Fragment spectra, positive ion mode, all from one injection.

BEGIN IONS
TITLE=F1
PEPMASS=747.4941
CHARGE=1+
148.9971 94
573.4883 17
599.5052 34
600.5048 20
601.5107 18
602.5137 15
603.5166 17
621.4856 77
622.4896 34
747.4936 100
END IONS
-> Likely formula C41H73O8P ([M+Na]+, ion C41H73NaO8P+). Likely class: Glycerophospholipids. Confidence 0.94. Observed at 10.8 min.
Chance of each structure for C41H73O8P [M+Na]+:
- CCCCCC=CCC=CCCCCCCCC(=O)OCC(COP(=O)(O)OCC)OC(=O)CCCCCCCC=CCC=CCCCCC: 0.30
- CCCC=CCC=CCCCCCCCC(=O)OCC(COP(=O)(O)OCC)OC(=O)CCCCCCCCCC=CCC=CCCCCC: 0.07
- CCCCC=CCC=CCCCCCCCC(=O)OCC(COP(=O)(O)OCC)OC(=O)CCCCCCCC=CCC=CCCCCCC: 0.03
- none of these: 0.60

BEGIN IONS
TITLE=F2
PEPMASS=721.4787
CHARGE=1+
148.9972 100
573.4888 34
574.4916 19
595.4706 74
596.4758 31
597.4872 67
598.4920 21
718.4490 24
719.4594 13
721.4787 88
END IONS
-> Likely formula C39H71O8P ([M+Na]+, ion C39H71NaO8P+). Confidence 0.94. Observed at 8.9 min.
Chance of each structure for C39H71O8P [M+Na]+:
- CCC=CCC=CCC=CCCCCCCCC(=O)OC(COC(=O)CCCCCCCCCCCCCCC)COP(=O)(O)OCC: 0.30
- CCC=CCC=CCC=CCCCCCCCC(=O)OCC(COP(=O)(O)OCC)OC(=O)CCCCCCCCCCCCCCC (in silico): 0.06
- CCCCC=CCCCCCCCC(=O)OCC(COP(=O)(O)OCC)OC(=O)CCCCCCCCCC=CCC=CCCCCC: 0.05
- none of these: 0.59

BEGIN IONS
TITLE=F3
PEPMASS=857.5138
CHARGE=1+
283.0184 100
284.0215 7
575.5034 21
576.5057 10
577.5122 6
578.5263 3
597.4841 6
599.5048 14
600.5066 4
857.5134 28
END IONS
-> Likely formula C43H79O13P ([M+Na]+, ion C43H79NaO13P+). Likely class: Glycerophospholipids. Confidence 0.98. Observed at 9.1 min.

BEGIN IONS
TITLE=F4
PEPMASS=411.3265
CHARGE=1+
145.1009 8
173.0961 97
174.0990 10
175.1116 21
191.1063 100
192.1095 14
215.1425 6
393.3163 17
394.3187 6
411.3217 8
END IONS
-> Composition C28H43O2+; not identified further. Likely class: Steroids and steroid derivatives. Confidence 1.00. Observed at 9.0 min.

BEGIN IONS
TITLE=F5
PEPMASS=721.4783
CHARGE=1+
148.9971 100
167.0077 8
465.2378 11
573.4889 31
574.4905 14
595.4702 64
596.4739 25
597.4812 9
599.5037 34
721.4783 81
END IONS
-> Likely formula C39H71O8P ([M+Na]+, ion C39H71NaO8P+). Confidence 0.98. Observed at 10.0 min.
Chance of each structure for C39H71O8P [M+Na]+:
- CCC=CCC=CCC=CCCCCCCCC(=O)OC(COC(=O)CCCCCCCCCCCCCCC)COP(=O)(O)OCC: 0.30
- CCC=CCC=CCC=CCCCCCCCC(=O)OCC(COP(=O)(O)OCC)OC(=O)CCCCCCCCCCCCCCC (in silico): 0.06
- CCCCC=CCCCCCCCC(=O)OCC(COP(=O)(O)OCC)OC(=O)CCCCCCCCCC=CCC=CCCCCC: 0.05
- none of these: 0.59

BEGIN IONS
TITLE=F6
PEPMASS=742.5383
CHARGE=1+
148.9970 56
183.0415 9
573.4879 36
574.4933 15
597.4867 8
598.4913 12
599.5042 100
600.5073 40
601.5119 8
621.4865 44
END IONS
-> Composition C41H77NO8P+; not identified further. Confidence 0.91. Observed at 10.3 min.

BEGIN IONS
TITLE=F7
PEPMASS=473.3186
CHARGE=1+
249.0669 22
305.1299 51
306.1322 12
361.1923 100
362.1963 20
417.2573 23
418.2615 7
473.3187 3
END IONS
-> Likely formula C29H45O3P ([M+H]+, ion C29H46O3P+). Likely class: Benzene and substituted derivatives. Confidence 0.94. Observed at 9.8 min.
Chance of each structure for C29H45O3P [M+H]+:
- CC(C)(C)c1ccc(OP(C)(=O)Oc2ccc(C(C)(C)C)cc2C(C)(C)C)c(C(C)(C)C)c1: 0.25
- bis(2,4-ditert-butylphenyl) methyl phosphite, COP(Oc1ccc(C(C)(C)C)cc1C(C)(C)C)Oc1ccc(C(C)(C)C)cc1C(C)(C)C: 0.14
- Cc1cc(C(C)(C)C)c(OP(O)Oc2ccc(C(C)(C)C)cc2C(C)(C)C)c(C(C)(C)C)c1: 0.11
- none of these: 0.50

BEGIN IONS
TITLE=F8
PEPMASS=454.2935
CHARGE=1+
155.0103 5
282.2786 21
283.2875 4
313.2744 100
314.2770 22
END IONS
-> LPE 16:0, C21H44NO7P, [M+H]+; lysophosphatidylethanolamine by its class-specific fragments. Observed at 7.0 min.

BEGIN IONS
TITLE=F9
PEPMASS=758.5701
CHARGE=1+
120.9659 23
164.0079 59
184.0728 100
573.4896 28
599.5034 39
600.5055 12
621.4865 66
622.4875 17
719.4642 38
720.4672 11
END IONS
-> Level 3: PC 34:2 | C42H80NO8P | [M+H]+. Observed at 10.8 min.

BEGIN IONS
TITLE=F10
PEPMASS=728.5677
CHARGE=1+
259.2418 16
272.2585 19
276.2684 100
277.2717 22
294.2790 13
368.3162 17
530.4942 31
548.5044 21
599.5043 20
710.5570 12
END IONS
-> [M+H]+ of HexCer 35:2;O3, C41H77NO9. Confidence 0.95. Observed at 10.1 min.

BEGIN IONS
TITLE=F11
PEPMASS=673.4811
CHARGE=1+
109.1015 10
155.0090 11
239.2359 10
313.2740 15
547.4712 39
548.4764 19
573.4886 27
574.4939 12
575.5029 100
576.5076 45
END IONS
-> Likely formula C37H69O8P ([M+H]+, ion C37H70O8P+). Likely class: Glycerophospholipids. Confidence 0.95. Observed at 9.1 min.

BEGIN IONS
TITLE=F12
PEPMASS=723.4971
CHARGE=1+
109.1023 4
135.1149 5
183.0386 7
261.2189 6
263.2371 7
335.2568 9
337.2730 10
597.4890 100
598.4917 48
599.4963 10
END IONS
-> Likely formula C41H71O8P ([M+H]+, ion C41H72O8P+). Confidence 0.99. Observed at 8.3 min.
Chance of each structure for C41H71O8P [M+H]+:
- CCC=CCC=CCC=CCCCCCCCC(=O)OC(COC(=O)CCCCCCCC=CCC=CCCCCC)COP(=O)(O)OCC: 0.30
- none of these: 0.70

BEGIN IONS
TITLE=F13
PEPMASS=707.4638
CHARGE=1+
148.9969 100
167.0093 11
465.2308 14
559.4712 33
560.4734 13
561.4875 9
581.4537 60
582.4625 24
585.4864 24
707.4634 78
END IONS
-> Likely formula C38H69O8P ([M+Na]+, ion C38H69NaO8P+). Likely class: Glycerophospholipids. Confidence 0.98. Observed at 8.7 min.
Chance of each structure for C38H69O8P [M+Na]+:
- CCC=CCC=CCC=CCCCCCCCC(=O)OC(COC(=O)CCCCCCCCCCCCCC)COP(=O)(O)OCC: 0.30
- CCC=CCC=CCC=CCCCCCCCC(=O)OCC(COP(=O)(O)OCC)OC(=O)CCCCCCCCCCCCCC (in silico): 0.03
- none of these: 0.67

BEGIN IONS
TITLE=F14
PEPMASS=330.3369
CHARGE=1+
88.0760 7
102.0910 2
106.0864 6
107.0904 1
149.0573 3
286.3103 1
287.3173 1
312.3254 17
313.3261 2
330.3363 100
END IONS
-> Composition C20H44NO2+; not identified further. Confidence 1.00. Observed at 7.1 min.

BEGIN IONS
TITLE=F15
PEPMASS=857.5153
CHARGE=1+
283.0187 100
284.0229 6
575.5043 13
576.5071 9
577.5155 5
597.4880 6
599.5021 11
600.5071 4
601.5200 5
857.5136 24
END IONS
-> Likely formula C43H79O13P ([M+Na]+, ion C43H79NaO13P+). Likely class: Glycerophospholipids. Confidence 0.97. Observed at 9.3 min.

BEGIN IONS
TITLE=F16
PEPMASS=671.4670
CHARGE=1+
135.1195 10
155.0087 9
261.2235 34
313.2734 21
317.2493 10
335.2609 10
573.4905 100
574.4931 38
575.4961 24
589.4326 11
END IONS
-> Likely formula C37H67O8P ([M+H]+, ion C37H68O8P+). Likely class: Glycerophospholipids. Confidence 0.96. Observed at 8.0 min.

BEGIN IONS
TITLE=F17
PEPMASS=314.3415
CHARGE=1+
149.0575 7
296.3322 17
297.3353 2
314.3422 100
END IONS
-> Composition C20H44NO+; not identified further. Confidence 0.98. Observed at 7.8 min.
Chance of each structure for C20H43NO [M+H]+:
- 18-(dimethylamino)octadecan-7-ol, CCCCCCC(O)CCCCCCCCCCCN(C)C: 0.07
- 18-(dimethylamino)octadecan-2-ol, CC(O)CCCCCCCCCCCCCCCCN(C)C: 0.04
- Paecilaminol, CCC(C)CC(C)CCCCCCCCCCC(O)C(C)N: 0.04
- 18-(ethylamino)octadecan-7-ol, CCCCCCC(O)CCCCCCCCCCCNCC: 0.03
- none of these: 0.82

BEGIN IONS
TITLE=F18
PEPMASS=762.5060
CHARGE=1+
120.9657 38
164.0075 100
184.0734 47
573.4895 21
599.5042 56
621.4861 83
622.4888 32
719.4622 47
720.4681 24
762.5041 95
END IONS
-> Composition C41H74NNaO8P+; not identified further. Likely class: Glycerophospholipids. Confidence 0.95. Observed at 10.8 min.

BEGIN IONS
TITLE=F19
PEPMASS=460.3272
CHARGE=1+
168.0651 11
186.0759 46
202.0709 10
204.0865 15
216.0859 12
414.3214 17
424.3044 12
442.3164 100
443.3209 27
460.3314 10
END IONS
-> Composition C24H46NO7+; not identified further. Confidence 0.93. Observed at 6.8 min.

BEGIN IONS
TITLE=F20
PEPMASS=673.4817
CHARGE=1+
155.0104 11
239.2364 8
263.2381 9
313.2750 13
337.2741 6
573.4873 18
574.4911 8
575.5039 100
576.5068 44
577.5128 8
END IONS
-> Likely formula C37H69O8P ([M+H]+, ion C37H70O8P+). Likely class: Glycerophospholipids. Confidence 0.97. Observed at 9.6 min.

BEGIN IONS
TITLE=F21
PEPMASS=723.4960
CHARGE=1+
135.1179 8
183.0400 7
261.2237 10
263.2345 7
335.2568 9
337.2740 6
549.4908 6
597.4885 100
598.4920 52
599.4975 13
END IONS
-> Likely formula C41H71O8P ([M+H]+, ion C41H72O8P+). Confidence 0.98. Observed at 7.8 min.
Chance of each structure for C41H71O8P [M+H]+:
- CCC=CCC=CCC=CCCCCCCCC(=O)OC(COC(=O)CCCCCCCC=CCC=CCCCCC)COP(=O)(O)OCC: 0.30
- none of these: 0.70

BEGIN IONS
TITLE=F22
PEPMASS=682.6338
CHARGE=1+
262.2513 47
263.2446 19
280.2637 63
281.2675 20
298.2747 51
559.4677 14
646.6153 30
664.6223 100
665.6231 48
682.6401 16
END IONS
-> Likely formula C42H83NO5 ([M+H]+, ion C42H84NO5+). Likely class: Sphingolipids. Confidence 0.98. Observed at 10.0 min.

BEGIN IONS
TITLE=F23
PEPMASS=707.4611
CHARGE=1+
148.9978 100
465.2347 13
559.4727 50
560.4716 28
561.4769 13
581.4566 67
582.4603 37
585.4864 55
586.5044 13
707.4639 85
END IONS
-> Likely formula C38H69O8P ([M+Na]+, ion C38H69NaO8P+). Likely class: Glycerophospholipids. Confidence 0.97. Observed at 8.8 min.
Chance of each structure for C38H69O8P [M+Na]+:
- CCC=CCC=CCC=CCCCCCCCC(=O)OC(COC(=O)CCCCCCCCCCCCCC)COP(=O)(O)OCC: 0.30
- CCC=CCC=CCC=CCCCCCCCC(=O)OCC(COP(=O)(O)OCC)OC(=O)CCCCCCCCCCCCCC (in silico): 0.03
- none of these: 0.67

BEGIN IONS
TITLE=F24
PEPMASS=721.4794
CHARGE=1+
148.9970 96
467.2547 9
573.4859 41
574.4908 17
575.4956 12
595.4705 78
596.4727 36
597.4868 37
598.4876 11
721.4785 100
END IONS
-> Likely formula C39H71O8P ([M+Na]+, ion C39H71NaO8P+). Likely class: Glycerophospholipids. Confidence 0.95. Observed at 9.0 min.
Chance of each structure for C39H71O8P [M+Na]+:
- CCC=CCC=CCC=CCCCCCCCC(=O)OC(COC(=O)CCCCCCCCCCCCCCC)COP(=O)(O)OCC: 0.30
- CCC=CCC=CCC=CCCCCCCCC(=O)OCC(COP(=O)(O)OCC)OC(=O)CCCCCCCCCCCCCCC (in silico): 0.06
- CCCCC=CCCCCCCCC(=O)OCC(COP(=O)(O)OCC)OC(=O)CCCCCCCCCC=CCC=CCCCCC: 0.05
- none of these: 0.59

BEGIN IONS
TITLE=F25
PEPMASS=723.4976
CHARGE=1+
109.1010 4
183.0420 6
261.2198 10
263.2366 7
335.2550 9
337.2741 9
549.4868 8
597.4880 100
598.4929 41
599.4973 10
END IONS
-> Likely formula C41H71O8P ([M+H]+, ion C41H72O8P+). Confidence 0.97. Observed at 7.8 min.
Chance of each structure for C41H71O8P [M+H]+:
- CCC=CCC=CCC=CCCCCCCCC(=O)OC(COC(=O)CCCCCCCC=CCC=CCCCCC)COP(=O)(O)OCC: 0.30
- none of these: 0.70

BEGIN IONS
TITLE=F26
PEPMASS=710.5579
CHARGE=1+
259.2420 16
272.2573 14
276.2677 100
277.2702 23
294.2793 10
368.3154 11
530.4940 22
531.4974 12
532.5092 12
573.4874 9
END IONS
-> Composition C41H76NO8+; not identified further. Likely class: Sphingolipids. Confidence 0.99. Observed at 10.2 min.

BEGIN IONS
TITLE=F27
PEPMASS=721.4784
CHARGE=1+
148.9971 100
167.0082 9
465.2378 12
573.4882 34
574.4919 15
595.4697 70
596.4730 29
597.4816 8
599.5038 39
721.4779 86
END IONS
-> Likely formula C39H71O8P ([M+Na]+, ion C39H71NaO8P+). Likely class: Glycerophospholipids. Confidence 0.98. Observed at 10.1 min.
Chance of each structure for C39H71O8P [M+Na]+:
- CCC=CCC=CCC=CCCCCCCCC(=O)OC(COC(=O)CCCCCCCCCCCCCCC)COP(=O)(O)OCC: 0.30
- CCC=CCC=CCC=CCCCCCCCC(=O)OCC(COP(=O)(O)OCC)OC(=O)CCCCCCCCCCCCCCC (in silico): 0.06
- CCCCC=CCCCCCCCC(=O)OCC(COP(=O)(O)OCC)OC(=O)CCCCCCCCCC=CCC=CCCCCC: 0.05
- none of these: 0.59

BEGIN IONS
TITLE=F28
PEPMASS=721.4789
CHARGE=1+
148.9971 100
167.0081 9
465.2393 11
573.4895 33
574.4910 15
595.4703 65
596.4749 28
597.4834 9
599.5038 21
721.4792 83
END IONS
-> Likely formula C39H71O8P ([M+Na]+, ion C39H71NaO8P+). Likely class: Glycerophospholipids. Confidence 0.98. Observed at 9.5 min.
Chance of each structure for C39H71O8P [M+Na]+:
- CCC=CCC=CCC=CCCCCCCCC(=O)OC(COC(=O)CCCCCCCCCCCCCCC)COP(=O)(O)OCC: 0.30
- CCC=CCC=CCC=CCCCCCCCC(=O)OCC(COP(=O)(O)OCC)OC(=O)CCCCCCCCCCCCCCC (in silico): 0.06
- CCCCC=CCCCCCCCC(=O)OCC(COP(=O)(O)OCC)OC(=O)CCCCCCCCCC=CCC=CCCCCC: 0.05
- none of these: 0.59

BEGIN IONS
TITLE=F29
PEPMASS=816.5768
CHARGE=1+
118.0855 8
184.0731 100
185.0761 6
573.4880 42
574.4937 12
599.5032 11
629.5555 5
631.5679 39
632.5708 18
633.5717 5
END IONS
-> Lipid: PS 38:2 (C44H82NO10P, [M+H]+). Observed at 9.9 min.

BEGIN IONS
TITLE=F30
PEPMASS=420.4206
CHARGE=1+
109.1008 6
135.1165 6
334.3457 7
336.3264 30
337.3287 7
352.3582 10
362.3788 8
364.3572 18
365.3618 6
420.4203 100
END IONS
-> C28H54NO+ fits the precursor and fragments; [M+H]+ of C28H53NO. Structure not assigned. Observed at 10.7 min.

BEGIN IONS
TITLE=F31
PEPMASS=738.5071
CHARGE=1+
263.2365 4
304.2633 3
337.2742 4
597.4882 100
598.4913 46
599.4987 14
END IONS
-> Fragments are those of a phosphatidylethanolamine. Mass fits PE 36:5, C41H72NO8P, as [M+H]+. Observed at 10.1 min.

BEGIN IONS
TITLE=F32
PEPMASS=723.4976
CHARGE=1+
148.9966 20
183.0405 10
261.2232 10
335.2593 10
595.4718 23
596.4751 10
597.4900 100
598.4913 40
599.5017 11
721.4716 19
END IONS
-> Likely formula C41H71O8P ([M+H]+, ion C41H72O8P+). Confidence 0.97. Observed at 8.8 min.
Chance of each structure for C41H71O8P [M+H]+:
- CCC=CCC=CCC=CCCCCCCCC(=O)OC(COC(=O)CCCCCCCC=CCC=CCCCCC)COP(=O)(O)OCC: 0.30
- none of these: 0.70

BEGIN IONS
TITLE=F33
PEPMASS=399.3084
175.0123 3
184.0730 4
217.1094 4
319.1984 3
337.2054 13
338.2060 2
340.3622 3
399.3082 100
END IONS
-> No annotation. Observed at 8.2 min.

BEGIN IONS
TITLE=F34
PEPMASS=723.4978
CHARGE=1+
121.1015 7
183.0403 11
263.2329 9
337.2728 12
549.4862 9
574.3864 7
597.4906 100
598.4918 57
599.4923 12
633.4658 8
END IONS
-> Likely formula C41H71O8P ([M+H]+, ion C41H72O8P+). Confidence 0.95. Observed at 7.3 min.
Chance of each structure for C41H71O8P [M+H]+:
- CCC=CCC=CCC=CCCCCCCCC(=O)OC(COC(=O)CCCCCCCC=CCC=CCCCCC)COP(=O)(O)OCC: 0.30
- none of these: 0.70

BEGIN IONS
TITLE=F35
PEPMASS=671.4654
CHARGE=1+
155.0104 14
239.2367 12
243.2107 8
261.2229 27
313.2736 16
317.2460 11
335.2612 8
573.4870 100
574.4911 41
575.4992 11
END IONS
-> Likely formula C37H67O8P ([M+H]+, ion C37H68O8P+). Likely class: Glycerophospholipids. Confidence 0.97. Observed at 8.4 min.

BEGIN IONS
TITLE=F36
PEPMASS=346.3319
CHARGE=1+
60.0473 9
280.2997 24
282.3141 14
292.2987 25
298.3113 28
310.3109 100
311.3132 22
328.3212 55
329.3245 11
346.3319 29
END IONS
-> Likely formula C20H43NO3 ([M+H]+, ion C20H44NO3+). Confidence 0.99. Observed at 7.0 min.

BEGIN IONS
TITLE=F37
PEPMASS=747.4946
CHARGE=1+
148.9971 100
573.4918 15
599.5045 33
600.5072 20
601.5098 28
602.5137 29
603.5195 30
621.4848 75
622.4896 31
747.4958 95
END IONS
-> Likely formula C41H73O8P ([M+Na]+, ion C41H73NaO8P+). Likely class: Glycerophospholipids. Confidence 0.93. Observed at 10.8 min.
Chance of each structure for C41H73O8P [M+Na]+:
- CCCCCC=CCC=CCCCCCCCC(=O)OCC(COP(=O)(O)OCC)OC(=O)CCCCCCCC=CCC=CCCCCC: 0.30
- CCCC=CCC=CCCCCCCCC(=O)OCC(COP(=O)(O)OCC)OC(=O)CCCCCCCCCC=CCC=CCCCCC: 0.07
- CCCCC=CCC=CCCCCCCCC(=O)OCC(COP(=O)(O)OCC)OC(=O)CCCCCCCC=CCC=CCCCCCC: 0.03
- none of these: 0.60

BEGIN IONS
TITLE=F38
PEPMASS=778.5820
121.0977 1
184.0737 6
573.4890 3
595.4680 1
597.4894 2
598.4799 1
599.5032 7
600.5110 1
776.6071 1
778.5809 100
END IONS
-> No annotation. Observed at 10.7 min.

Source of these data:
Organism: Grifola frondosa
Acquired on: maXis
Study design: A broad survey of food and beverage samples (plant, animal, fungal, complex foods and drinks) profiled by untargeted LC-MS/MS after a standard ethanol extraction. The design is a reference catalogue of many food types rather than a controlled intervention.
This injection: material: Mushrooms_raw; extract: ethanol-water (19:1); method: C18 reverse phase UHPLC, ESI positive, Bruker maXis impact HD; food category: food_source_fungi; setting: solid material, frozen
Data set: GFOP - Food - Beverage - Data set 1
Keywords: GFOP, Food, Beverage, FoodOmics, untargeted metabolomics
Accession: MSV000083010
